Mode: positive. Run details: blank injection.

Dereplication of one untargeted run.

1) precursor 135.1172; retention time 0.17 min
STRONG, >20%: 91.0545 [C7H7+ (C3H8 lost)]; 93.0702 [C7H9+ (C3H6 lost)]; 107.0858 [C8H11+ (C2H4 lost)]; 135.1174 [C10H15+ (precursor)]; 79.0547 [C6H7+ (C4H8 lost)]; 55.9351; 84.9600; 73.0289; 90.9479
MEDIUM, 5-20%: 125.9613; 107.0497; 97.0080; 118.0654; 59.0498; 95.0494; 117.9600; 56.9653; 126.9560
-> Ion formula C10H15+; adduct and structure open. Confidence 1.00.

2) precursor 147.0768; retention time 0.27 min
STRONG, >20%: 84.0447 [C4H6NO+ (CH5NO2 lost)]; 130.0502 [C5H8NO3+ (NH3 lost)]; 84.0811; 124.0153
MEDIUM, 5-20%: 130.0867; 88.9529; 97.0080; 147.0771 [C5H11N2O3+ (precursor)]; 101.0712 [C4H9N2O+ (CH2O2 lost)]; 142.0257
WEAK, <5%: 118.0655; 102.0553; 106.9634; 74.9314; 122.0195; 84.9600
-> C5H11N2O3+; most likely C5H10N2O3 as [M+H]+. No structure assigned. Confidence 0.95.
Structure candidates for C5H10N2O3 [M+H]+, most likely first: Glutamine, NC(=O)CCC(N)C(=O)O: 31%; none of these: 69%

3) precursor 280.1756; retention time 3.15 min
STRONG, >20%: 113.0599 [C6H9O2+]
MEDIUM, 5-20%: 149.0239; 90.9770; 234.9619; 216.9515
WEAK, <5%: 82.9451; 84.9598; 227.1283; 125.0967; 245.1401; 204.0445
-> C12H26NO6+; most likely C12H22O6 as [M+NH4]+. No structure assigned. Confidence 0.95.
Structure candidates for C12H22O6 [M+NH4]+, most likely first: C=C(C)C(=O)OCCOCCOCCOCCO: 17%; none of these: 83%

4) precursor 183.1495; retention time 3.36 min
STRONG, >20%: 72.0812 [C4H10N+]
MEDIUM, 5-20%: 57.0705 [C4H9+]; 156.1387 [C9H18NO+ (HCN lost)]; 100.0759 [C5H10NO+ (C5H9N lost)]; 113.9639
WEAK, <5%: 131.9745
-> Ion formula C10H19N2O+; adduct and structure open. Confidence 1.00.

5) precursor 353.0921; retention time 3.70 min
STRONG, >20%: 353.0923 [C14H17N4O5S+ (precursor)]; 156.0774 [C6H10N3O2+]; 134.0603 [C8H8NO+]
MEDIUM, 5-20%: 155.0693 [C6H9N3O2+•]; 198.0228 [C8H8NO3S+]; 287.1156 [C14H15N4O3+ (H2O2S lost)]
WEAK, <5%: 55.9137; 154.0618 [C6H8N3O2+]; 108.0448 [C6H6NO+]; 90.9773; 93.9676; 175.1840; 85.0730; 89.0168; 57.9534; 58.8925
-> Level 3: C14H16N4O5S | [M+H]+ | N4-Acetylsulfadimethoxine or isomer | O(C)c1cc(OC)nc(NS(=O)(=O)c2ccc(NC(C)=O)cc2)n1

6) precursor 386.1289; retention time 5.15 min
STRONG, >20%: 386.1291 [C18H20N5O3S+ (precursor)]; 105.0701 [C8H9+]; 229.1089 [C12H13N4O+]; 231.1246 [C12H15N4O+]; 230.1165 [C12H14N4O+•]
MEDIUM, 5-20%: 156.0121 [C6H6NO2S+]; 293.0702 [C12H13N4O3S+ (C6H7N lost)]; 232.9290
WEAK, <5%: 108.0446 [C6H6NO+]; 106.0654 [C7H8N+]; 92.0497 [C6H6N+]; 121.0650 [C8H9O+]; 320.1509 [C18H18N5O+ (H2O2S lost)]
-> C18H20N5O3S+; most likely C18H19N5O3S as [M+H]+. No structure assigned. Confidence 0.95.

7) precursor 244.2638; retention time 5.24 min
STRONG, >20%: 244.2638 [C15H34NO+ (precursor)]; 62.0606 [C2H8NO+]
MEDIUM, 5-20%: 57.0706 [C4H9+]; 81.0702 [C6H9+]
WEAK, <5%: 71.0860 [C5H11+]; 176.9799; 107.9668; 143.0925
-> C15H34NO+; most likely C15H33NO as [M+H]+. No structure assigned. Confidence 0.94.
Structure candidates for C15H33NO [M+H]+, most likely first: 2-(tridecan-2-ylamino)ethanol, CCCCCCCCCCCC(C)NCCO: 13%; none of these: 87%

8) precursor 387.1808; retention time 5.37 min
STRONG, >20%: 105.0701 [C8H9+]; 119.0494 [C8H7O+]
MEDIUM, 5-20%: 113.0598 [C6H9O2+]
WEAK, <5%: 318.8762
-> C22H27O6+; most likely C22H26O6 as [M+H]+. No structure assigned. Confidence 0.97.
Structure candidates for C22H26O6 [M+H]+, most likely first: Cc1ccc(C2OC3COC(c4ccc(C)cc4)OC3C(C(O)CO)O2)cc1: 30%; Cc1ccc(C2OCC(C(O)C(O)C3COC(c4ccc(C)cc4)O3)O2)cc1: 4%; none of these: 66%

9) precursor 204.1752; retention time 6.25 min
STRONG, >20%: 106.0653 [C7H8N+ (C7H14 lost)]; 113.9637; 204.1751 [C14H22N+ (precursor)]
MEDIUM, 5-20%: 131.9745; 154.9903
-> Ion formula C14H22N+; adduct and structure open. Confidence 0.99.

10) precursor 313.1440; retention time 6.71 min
STRONG, >20%: 91.0544 [C7H7+]; 149.0237 [C8H5O3+]
MEDIUM, 5-20%: 248.9007; 266.9117; 192.9115
WEAK, <5%: 84.9602; 210.9212; 238.9174
-> Benzyl butyl phthalate, CCCCOC(=O)c1ccccc1C(=O)OCc1ccccc1 or a close isomer (C19H20O4, [M+H]+). Likely class: Benzene and substituted derivatives. Confidence 0.92.
Structure candidates for C19H20O4 [M+H]+, most likely first: Benzyl butyl phthalate, CCCCOC(=O)c1ccccc1C(=O)OCc1ccccc1: 92%; none of these: 8%

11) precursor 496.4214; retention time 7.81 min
STRONG, >20%: 89.0600; 133.0863; 283.1750 [C12H27O7+]
MEDIUM, 5-20%: 177.1127; 184.0733
WEAK, <5%: 95.9614; 107.0698 [C4H11O3+]; 55.0171
-> C26H58NO7+; most likely C26H54O7 as [M+NH4]+. No structure assigned. Confidence 0.91.
Structure candidates for C26H54O7 [M+NH4]+, most likely first: 3,6,9,12,15,18-Hexaoxadotriacontan-1-ol, CCCCCCCCCCCCCCOCCOCCOCCOCCOCCOCCO: 30%; CCCCCCCCCCCCC(C)OCCOCCOCCOCCOCCOCCO (in silico): 7%; none of these: 63%

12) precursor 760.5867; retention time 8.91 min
STRONG, >20%: 184.0737 [C5H15NO4P+]
MEDIUM, 5-20%: 185.0772; 86.0966 [C5H12N+]
WEAK, <5%: 125.0000 [C2H6O4P+]; 186.0780
-> phosphatidylcholine; PC 34:1; C42H82NO8P; [M+H]+.

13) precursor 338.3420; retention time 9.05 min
STRONG, >20%: 338.3425 [C22H44NO+ (precursor)]; 97.1015 [C7H13+]; 83.0857 [C6H11+]; 69.0704 [C5H9+]; 81.0702 [C6H9+]; 95.0858 [C7H11+]; 321.3154 [C22H41O+ (NH3 lost)]; 111.1171 [C8H15+]; 71.0859 [C5H11+]; 121.1015 [C9H13+]; 135.1173 [C10H15+]; 57.0705 [C4H9+]; 109.1015 [C8H13+]
MEDIUM, 5-20%: 303.3047 [C22H39+ (H2O + NH3 lost)]; 114.0916; 100.0759 [C5H10NO+]; 184.8900; 67.0547 [C5H7+]
-> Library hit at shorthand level: FA 22:1 amide | C22H43NO | [M+H]+.

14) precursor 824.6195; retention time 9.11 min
STRONG, >20%: 184.0737 [C5H15NO4P+]; 146.9821
MEDIUM, 5-20%: 86.0967 [C5H12N+]
WEAK, <5%: 125.0000 [C2H6O4P+]; 185.0779
-> C47H87NO8P+; most likely C47H86NO8P as [M+H]+. No structure assigned. Likely class: Glycerophospholipids. Confidence 0.95.

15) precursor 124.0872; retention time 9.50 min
STRONG, >20%: 124.0872 [C6H10N3+ (precursor)]
WEAK, <5%: 83.0607 [C4H7N2+ (C2H3N lost)]; 84.0446; 107.0605 [C6H7N2+ (NH3 lost)]
-> Ion formula C6H10N3+; adduct and structure open. Confidence 1.00.
